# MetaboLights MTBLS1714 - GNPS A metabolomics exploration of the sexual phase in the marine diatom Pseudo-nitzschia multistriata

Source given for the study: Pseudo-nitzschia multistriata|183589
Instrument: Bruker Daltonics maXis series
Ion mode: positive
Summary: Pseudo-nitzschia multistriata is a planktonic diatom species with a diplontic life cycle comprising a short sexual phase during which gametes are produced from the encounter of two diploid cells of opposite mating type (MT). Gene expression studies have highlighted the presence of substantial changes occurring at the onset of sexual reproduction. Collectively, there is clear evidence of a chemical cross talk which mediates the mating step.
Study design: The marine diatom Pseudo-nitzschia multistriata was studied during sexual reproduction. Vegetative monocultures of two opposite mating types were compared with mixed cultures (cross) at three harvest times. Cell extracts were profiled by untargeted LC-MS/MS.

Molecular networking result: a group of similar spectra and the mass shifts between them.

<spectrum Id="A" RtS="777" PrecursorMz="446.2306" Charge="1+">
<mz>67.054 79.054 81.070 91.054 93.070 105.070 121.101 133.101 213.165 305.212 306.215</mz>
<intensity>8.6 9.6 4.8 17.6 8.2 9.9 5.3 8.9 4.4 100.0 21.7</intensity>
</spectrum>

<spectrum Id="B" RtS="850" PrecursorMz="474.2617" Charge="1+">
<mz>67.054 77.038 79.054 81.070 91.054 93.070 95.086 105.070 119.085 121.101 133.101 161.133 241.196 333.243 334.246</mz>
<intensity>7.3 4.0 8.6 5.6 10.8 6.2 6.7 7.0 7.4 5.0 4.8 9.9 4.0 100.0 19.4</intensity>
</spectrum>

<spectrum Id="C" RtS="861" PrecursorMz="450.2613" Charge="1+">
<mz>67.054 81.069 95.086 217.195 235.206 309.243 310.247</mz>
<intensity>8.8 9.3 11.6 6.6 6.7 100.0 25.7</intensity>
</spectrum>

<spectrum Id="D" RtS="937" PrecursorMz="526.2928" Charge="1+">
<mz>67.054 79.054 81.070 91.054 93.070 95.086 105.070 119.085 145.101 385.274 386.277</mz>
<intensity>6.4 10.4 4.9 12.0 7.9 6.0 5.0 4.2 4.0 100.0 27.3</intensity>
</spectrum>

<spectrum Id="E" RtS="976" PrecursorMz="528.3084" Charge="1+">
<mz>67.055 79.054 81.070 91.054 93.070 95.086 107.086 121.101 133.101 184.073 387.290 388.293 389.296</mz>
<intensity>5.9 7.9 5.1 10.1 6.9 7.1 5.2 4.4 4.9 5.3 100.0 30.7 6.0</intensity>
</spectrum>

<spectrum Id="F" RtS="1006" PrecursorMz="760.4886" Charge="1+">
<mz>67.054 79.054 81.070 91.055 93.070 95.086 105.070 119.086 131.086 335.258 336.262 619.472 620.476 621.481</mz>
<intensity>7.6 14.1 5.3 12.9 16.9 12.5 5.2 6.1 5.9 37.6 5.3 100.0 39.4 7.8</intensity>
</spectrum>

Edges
C vs A: delta m/z 4.031, +H4
E vs C: delta m/z 78.047, +C6H6
B vs C: delta m/z 24.000, +C2
D vs C: delta m/z 76.032, +C6H4
F vs E: delta m/z 232.180, +C16H24O

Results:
C: [M+H]+ of LPE 16:2, C21H40NO7P (rule-based lipid annotation). Double-bond position and branching are not determined.
A: Level 3: LPE 16:4 | C21H36NO7P | [M+H]+.
E: Composition C27H47NO7P+; not identified further. Likely class: Glycerophospholipids.
B: [M+H]+ of LPE 18:4, C23H40NO7P (rule-based lipid annotation). The chain is known only by its carbons and double bonds.
D: Level 3: LPE 22:6 | C27H44NO7P | [M+H]+. The chain is known only by its carbons and double bonds.
F: phosphatidylethanolamine; PE 38:8; C43H70NO8P; [M+H]+. Sum composition; the individual chains are not resolved.
